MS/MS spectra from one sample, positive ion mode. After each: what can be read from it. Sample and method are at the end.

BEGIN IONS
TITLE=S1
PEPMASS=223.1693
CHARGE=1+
81.034 821 C5H5O+
81.071 999 C6H9+
83.086 621 C6H11+
95.086 995 C7H11+
105.070 535 C8H9+
109.102 595 C8H13+
119.086 687 C9H11+
121.101 626 C9H13+
149.133 685 C11H17+
161.133 558 C12H17+
END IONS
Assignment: Ion C14H23O2+, likely [M+H]+ of C14H22O2; structure open. Retention time: 609 s.

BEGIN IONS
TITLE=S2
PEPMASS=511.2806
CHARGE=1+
97.076 179 C5H9N2+
122.060 354 C7H8NO+
139.087 708 C7H11N2O+
140.071 179 C7H10NO2+
164.071 341 C9H10NO2+
181.098 213 C9H13N2O2+
183.077 576 C8H11N2O3+
475.259 380 C29H35N2O4+
493.270 999 C29H37N2O5+
511.282 754 C29H39N2O6+ (precursor)
END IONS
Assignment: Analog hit: a known compound | CC(=O)C1C(C)CC2C1C=CC1C3CC=CC(=O)NCCCc4[nH]c(O)c(c4O)C(=O)C=CC3CC12 | [M+H]+ | delta +18.0106 | +H2O. (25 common, 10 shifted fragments) That gives C29H39N2O6+. Likely change: water added: a hydrated form, or a less dehydrated ion of the same compound. The link is tentative. Retention time: 610 s.

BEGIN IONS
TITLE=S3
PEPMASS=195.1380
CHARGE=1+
81.071 775 C6H9+
95.086 999 C7H11+
109.102 504 C8H13+
119.086 292 C9H11+
121.101 430 C9H13+
123.081 420 C8H11O+
123.117 660 C9H15+
133.101 273 C10H13+
149.107 338
151.148 449 C11H19+
END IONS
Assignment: Ion formula C12H19O2+; adduct and structure open. Retention time: 613 s.

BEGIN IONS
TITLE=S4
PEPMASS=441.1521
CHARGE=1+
81.071 49 C6H9+
83.050 43 C5H7O+
91.055 67 C7H7+
93.070 48 C7H9+
119.049 999 C8H7O+
120.053 529
129.055 56 C6H9O3+
284.121 47
305.099 245 C14H18NaO6+
306.103 425
END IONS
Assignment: Ion C22H26NaO8+, likely [M+Na]+ of C22H26O8; structure open. Class: Benzene and substituted derivatives. Retention time: 616 s.

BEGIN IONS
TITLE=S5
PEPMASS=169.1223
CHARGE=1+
79.055 186 C6H7+
81.071 999 C6H9+
95.086 447 C7H11+
109.065 949 C7H9O+
109.102 385 C8H13+
111.081 203 C7H11O+
123.081 443 C8H11O+
123.117 390 C9H15+
151.112 202 C10H15O+
169.123 189 C10H17O2+ (precursor)
END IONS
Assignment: Ion formula C10H17O2+; adduct and structure open. Retention time: 617 s.

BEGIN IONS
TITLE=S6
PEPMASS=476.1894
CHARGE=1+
81.070 70 C6H9+
174.029 273 C8H7NaO3+•
193.121 120 C10H18NaO2+
194.128 99
219.026 87 C9H8NaO5+
288.047 91
306.059 87 C12H13NNaO7+
343.151 113
345.167 780 C18H26NaO5+
476.189 999 C22H31NNaO9+ (precursor)
END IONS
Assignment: Ion C22H31NNaO9+, likely [M+Na]+ of C22H31NO9; structure open. Retention time: 618 s.

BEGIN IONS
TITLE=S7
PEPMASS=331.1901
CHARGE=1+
79.055 553 C6H7+
95.086 376 C7H11+
97.029 999 C5H5O2+
105.070 376 C8H9+
107.086 325 C8H11+
109.102 465 C8H13+
119.086 582 C9H11+
145.101 362 C11H13+
184.097 354
315.194 478
END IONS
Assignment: Ion formula C20H27O4+; adduct and structure open. Retention time: 619 s.

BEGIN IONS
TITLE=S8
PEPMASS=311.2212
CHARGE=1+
81.071 227 C6H9+
95.086 194 C7H11+
107.086 165 C8H11+
109.101 173 C8H13+
141.127 254 C9H17O+
159.081 999 C11H11O+
185.096 210
277.216 284
295.227 384
296.295 187
END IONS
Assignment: Ion formula C18H31O4+; adduct and structure open. Retention time: 620 s.

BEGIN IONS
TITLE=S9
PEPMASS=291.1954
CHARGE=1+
81.071 624 C6H9+
93.070 582 C7H9+
95.050 466 C6H7O+
95.086 718 C7H11+
105.070 489 C8H9+
107.086 509 C8H11+
109.101 539 C8H13+
119.086 462 C9H11+
151.112 679 C10H15O+
275.200 999
END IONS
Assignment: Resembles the [M+H-2H2O]+ spectrum of FA 18:2;O3 (m/z 293.2111); the precursor differs by -H2. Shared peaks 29, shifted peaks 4. Ion formula C18H27O3+. The link is tentative. Retention time: 622 s.

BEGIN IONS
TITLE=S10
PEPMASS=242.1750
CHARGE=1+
81.071 453 C6H9+
83.086 485 C6H11+
85.065 408 C5H9O+
95.086 999 C7H11+
96.089 587
109.065 742 C7H9O+
109.102 511 C8H13+
110.068 483
129.091 480 C7H13O2+
226.152 559
END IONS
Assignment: Ion C13H24NO3+, likely [M+NH4]+ of C13H20O3; structure open. Retention time: 624 s.

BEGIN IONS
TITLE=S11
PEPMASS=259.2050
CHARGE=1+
81.071 302 C6H9+
95.086 253 C7H11+
105.070 295 C8H9+
119.086 291 C9H11+
131.085 283 C10H11+
145.101 399 C11H13+
159.117 326 C12H15+
171.117 286 C13H15+
241.195 801 C18H25+
259.206 999 C18H27O+ (precursor)
END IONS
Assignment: Ion formula C18H27O+; adduct and structure open. Retention time: 630 s.

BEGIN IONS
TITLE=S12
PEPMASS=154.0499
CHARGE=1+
80.050 110 C5H6N+
81.034 114 C5H5O+
98.060 32 C5H8NO+
108.045 208 C6H6NO+
109.029 178 C6H5O2+
126.055 123 C6H8NO2+
136.039 67 C7H6NO2+
137.023 676 C7H5O3+
152.034 73
154.050 999 C7H8NO3+ (precursor)
END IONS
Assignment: Ion formula C7H8NO3+; adduct and structure open. Retention time: 631 s.

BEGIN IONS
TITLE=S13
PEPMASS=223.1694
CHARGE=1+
81.070 651 C6H9+
93.070 426 C7H9+
95.086 999 C7H11+
99.044 525 C5H7O2+
107.086 428 C8H11+
109.065 692 C7H9O+
109.102 850 C8H13+
119.086 483 C9H11+
121.101 618 C9H13+
123.117 410 C9H15+
END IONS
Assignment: Ion C14H23O2+, likely [M+H]+ of C14H22O2; structure open. Retention time: 634 s.

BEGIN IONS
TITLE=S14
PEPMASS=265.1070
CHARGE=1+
81.034 130 C5H5O+
83.050 391 C5H7O+
85.029 72 C4H5O2+
99.044 174 C5H7O2+
111.044 182 C6H7O2+
119.049 999 C8H7O+
129.055 545 C6H9O3+
177.055 605 C10H9O3+
205.050 371 C11H9O4+
265.107 388 C14H17O5+ (precursor)
END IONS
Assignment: Ion formula C14H17O5+; adduct and structure open. Retention time: 636 s.

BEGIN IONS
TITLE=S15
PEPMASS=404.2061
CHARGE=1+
83.050 33
85.029 34
93.070 117 C7H9+
105.070 999 C8H9+
111.044 34
119.049 24
121.065 416 C8H9O+
129.055 49 C6H9O3+
147.065 56 C6H11O4+
267.123 33
END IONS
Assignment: Ion C22H30NO6+, likely [M+NH4]+ of C22H26O6; structure open. Retention time: 640 s.
Structure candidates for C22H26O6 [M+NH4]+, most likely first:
  Cc1ccc(C2OC3COC(c4ccc(C)cc4)OC3C(C(O)CO)O2)cc1 (0.47)
  Cc1ccc(C2OCC(C(O)C(O)C3COC(c4ccc(C)cc4)O3)O2)cc1 (0.09)
  Cc1ccccc1C1OC2COC(c3ccccc3C)OC2C(C(O)CO)O1 (0.04)
  Cc1ccc(C2OCC(C3OC(c4ccc(C)cc4)OC3C(O)CO)O2)cc1 (0.03)
  none of these (0.37)

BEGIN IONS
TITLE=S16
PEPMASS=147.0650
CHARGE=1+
71.050 189 C4H7O+
81.034 284 C5H5O+
83.050 576 C5H7O+
85.029 999 C4H5O2+
87.045 122 C4H7O2+
105.070 159
111.044 269 C6H7O2+
119.086 191
123.965 133
147.065 211 C6H11O4+ (precursor)
END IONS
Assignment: Ion formula C6H11O4+; adduct and structure open. Retention time: 641 s.

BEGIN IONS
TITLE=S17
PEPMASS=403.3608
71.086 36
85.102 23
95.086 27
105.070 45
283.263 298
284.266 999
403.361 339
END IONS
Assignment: No annotation. Retention time: 642 s.

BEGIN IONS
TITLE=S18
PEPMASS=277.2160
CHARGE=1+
79.055 331 C6H7+
81.070 330 C6H9+
93.070 486 C7H9+
95.086 284 C7H11+
99.081 256 C6H11O+
107.086 349 C8H11+
121.101 288 C9H13+
145.101 575 C11H13+
259.206 315 C18H27O+
277.216 999 C18H29O2+ (precursor)
END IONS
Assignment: Ion formula C18H29O2+; adduct and structure open. Retention time: 645 s.

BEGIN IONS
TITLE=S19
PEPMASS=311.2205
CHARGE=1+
81.071 804 C6H9+
93.070 566 C7H9+
95.086 999 C7H11+
105.070 553 C8H9+
107.086 431 C8H11+
109.102 654 C8H13+
121.101 601 C9H13+
195.138 456 C12H19O2+
267.194 537
277.216 488
END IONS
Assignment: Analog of FA 18:3;O; mass difference +15.9949, +O. 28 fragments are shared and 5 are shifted. Formula C18H30O4, [M+H]+. The scaffold is a hypothesis. Retention time: 648 s.

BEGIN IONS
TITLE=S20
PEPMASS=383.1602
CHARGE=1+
98.060 72 C5H8NO+
119.049 110 C8H7O+
140.071 105 C7H10NO2+
143.034 36
182.081 622 C9H12NO3+
184.076 999 C12H10NO+
226.123 80 C15H16NO+
347.139 41 C21H19N2O3+
365.149 70 C21H21N2O4+
383.160 673 C21H23N2O5+ (precursor)
END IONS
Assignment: Formula C21H22N2O5 ([M+H]+), rings plus double bonds: 12. No structure assigned. Retention time: 651 s.

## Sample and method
Organisms in the study include: Fungi, Bacteria, Eukaryota
Preparation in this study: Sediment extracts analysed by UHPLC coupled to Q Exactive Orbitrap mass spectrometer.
Method: UHPLC Q Exactive Orbitrap
Material: ocean sediment
Data set: Ocean Sediments
